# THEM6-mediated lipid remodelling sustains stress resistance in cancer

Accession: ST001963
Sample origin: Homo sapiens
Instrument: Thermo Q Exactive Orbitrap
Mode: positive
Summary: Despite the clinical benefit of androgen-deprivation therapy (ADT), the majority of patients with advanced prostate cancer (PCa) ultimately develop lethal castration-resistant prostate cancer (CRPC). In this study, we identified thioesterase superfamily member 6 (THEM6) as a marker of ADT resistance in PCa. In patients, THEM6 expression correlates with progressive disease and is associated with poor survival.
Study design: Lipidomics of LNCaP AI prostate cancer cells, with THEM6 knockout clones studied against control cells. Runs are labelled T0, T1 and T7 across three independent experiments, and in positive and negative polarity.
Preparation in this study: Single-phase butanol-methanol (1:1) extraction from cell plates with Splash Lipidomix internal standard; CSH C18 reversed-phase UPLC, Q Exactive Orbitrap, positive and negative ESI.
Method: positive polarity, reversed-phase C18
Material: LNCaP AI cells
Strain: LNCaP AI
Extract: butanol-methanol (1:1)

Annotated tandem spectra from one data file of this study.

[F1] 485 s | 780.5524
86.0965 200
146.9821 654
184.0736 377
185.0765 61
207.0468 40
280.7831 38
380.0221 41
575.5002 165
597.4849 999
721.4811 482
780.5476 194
Assigned ions: 721.4811 C39H71NaO8P+, 575.5002 C35H68NaO4+, 146.9821 C2H5NaO4P+, 86.0965 C5H12N+. C42H80NNaO8P+; most likely C42H80NO8P as [M+Na]+. No structure assigned. Class: Glycerophospholipids.

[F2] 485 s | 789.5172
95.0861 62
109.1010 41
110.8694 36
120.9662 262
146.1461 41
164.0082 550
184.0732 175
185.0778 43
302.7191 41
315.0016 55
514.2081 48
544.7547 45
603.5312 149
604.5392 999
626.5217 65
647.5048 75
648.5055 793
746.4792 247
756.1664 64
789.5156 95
Unassigned.

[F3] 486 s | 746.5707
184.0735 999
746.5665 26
C41H81NO8P+; most likely C41H80NO8P as [M+H]+. No structure assigned. Class: Glycerophospholipids.

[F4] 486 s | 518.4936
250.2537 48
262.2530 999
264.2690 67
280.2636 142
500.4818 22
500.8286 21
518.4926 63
Assigned ions: 280.2636 C18H34NO+, 264.2690 C18H34N+, 262.2530 C18H32N+. The ion is C34H64NO2+.

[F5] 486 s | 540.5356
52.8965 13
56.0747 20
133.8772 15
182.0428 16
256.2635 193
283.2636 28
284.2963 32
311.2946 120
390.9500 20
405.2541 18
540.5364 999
Fragments: 311.2946 C20H39O2+, 256.2635 C16H34NO+. The ion is C34H70NO3+.

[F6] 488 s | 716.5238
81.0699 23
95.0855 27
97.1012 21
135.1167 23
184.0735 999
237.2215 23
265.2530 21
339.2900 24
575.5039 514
Peaks explained: 575.5039 C37H67O4+, 184.0735 C5H15NO4P+. The ion is C39H75NO8P+. Class: Glycerophospholipids.

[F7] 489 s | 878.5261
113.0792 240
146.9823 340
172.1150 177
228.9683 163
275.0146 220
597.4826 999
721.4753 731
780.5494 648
Unknown.

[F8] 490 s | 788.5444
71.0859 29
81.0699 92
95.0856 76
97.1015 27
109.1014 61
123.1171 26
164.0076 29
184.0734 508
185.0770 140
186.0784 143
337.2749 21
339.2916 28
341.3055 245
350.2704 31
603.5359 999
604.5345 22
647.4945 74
Assigned ions: 603.5359 C39H71O4+, 341.3055 C21H41O3+. Lipid: PS 36:2 (C42H78NO10P, [M+H]+).

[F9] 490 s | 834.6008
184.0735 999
[M+H]+ of PC 40:6, C48H84NO8P (rule-based lipid annotation). Only the total of carbons and double bonds is known.

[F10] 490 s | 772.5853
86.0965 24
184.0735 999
The ion is C43H83NO8P+. Class: Glycerophospholipids.

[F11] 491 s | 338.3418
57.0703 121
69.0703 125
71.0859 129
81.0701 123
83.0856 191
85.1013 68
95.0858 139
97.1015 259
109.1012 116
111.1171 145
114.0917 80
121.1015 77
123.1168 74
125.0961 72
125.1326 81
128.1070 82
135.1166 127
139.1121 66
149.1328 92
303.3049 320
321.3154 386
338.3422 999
Losses: H3N (ammonia) to 321.3154. [M+H]+ of FA 22:1 amide, C22H43NO; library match, given at the level the spectrum supports. Compound class: fatty acid amide.

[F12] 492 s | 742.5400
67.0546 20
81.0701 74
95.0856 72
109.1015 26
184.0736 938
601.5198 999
Assigned ions: 601.5198 C39H69O4+, 184.0736 C5H15NO4P+. The ion is C41H77NO8P+. Class: Glycerophospholipids.

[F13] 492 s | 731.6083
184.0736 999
The ion is C41H84N2O6P+. Class: Sphingolipids.

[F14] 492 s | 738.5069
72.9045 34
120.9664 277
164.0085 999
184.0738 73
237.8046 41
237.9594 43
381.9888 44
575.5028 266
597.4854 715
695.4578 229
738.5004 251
The ion is C39H74NNaO8P+. Class: Glycerophospholipids.

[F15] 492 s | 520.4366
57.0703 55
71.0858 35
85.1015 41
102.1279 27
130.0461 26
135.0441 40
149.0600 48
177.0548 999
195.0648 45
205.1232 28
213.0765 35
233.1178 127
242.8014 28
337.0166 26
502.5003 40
Main product ions: 233.1178 C14H17O3+, 177.0548 C10H9O3+. C32H58NO4+; most likely C32H54O4 as [M+NH4]+. No structure assigned.

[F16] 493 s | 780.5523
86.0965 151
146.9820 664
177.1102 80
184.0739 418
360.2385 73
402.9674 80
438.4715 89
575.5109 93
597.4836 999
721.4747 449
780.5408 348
C42H80NNaO8P+; most likely C42H80NO8P as [M+Na]+. No structure assigned. Class: Glycerophospholipids.

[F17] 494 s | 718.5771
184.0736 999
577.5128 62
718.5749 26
Lipid: PC O-32:1 (C40H80NO7P, [M+H]+).

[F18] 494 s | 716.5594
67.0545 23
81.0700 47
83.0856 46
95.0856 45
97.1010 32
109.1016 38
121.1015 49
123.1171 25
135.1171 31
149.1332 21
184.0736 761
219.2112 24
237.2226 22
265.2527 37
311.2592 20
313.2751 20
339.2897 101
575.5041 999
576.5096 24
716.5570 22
Main product ions: 575.5041 C37H67O4+, 184.0736 C5H15NO4P+. [M+H]+ of PC O-32:2, C40H78NO7P (rule-based lipid annotation).

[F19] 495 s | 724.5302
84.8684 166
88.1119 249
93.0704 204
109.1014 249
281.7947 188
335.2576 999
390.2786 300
Main product ions: 335.2576 C21H35O3+, 109.1014 C8H13+, 93.0704 C7H9+, 88.1119 C5H14N+. The ion is C41H75NO7P+. Class: Glycerophospholipids.

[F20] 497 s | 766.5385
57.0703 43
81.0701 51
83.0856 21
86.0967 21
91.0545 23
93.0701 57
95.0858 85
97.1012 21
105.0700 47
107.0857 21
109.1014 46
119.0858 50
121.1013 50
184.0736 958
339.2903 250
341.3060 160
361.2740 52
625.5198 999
The ion is C43H77NO8P+. Class: Glycerophospholipids.

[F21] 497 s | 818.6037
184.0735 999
ether phosphatidylcholine; PC O-40:7; C48H84NO7P; [M+H]+.

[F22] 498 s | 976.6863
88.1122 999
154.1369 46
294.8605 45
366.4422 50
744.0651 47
Unknown.

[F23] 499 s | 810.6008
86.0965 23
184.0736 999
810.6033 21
[M+H]+ of PC 38:4, C46H84NO8P.

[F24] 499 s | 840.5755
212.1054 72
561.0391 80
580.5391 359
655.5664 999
Fragment formulas: 655.5664 C43H75O4+, 212.1054 C7H19NO4P+. The ion is C46H83NO10P+. Class: Glycerophospholipids.

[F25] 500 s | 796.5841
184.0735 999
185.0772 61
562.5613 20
The ion is C45H83NO8P+. Class: Glycerophospholipids.
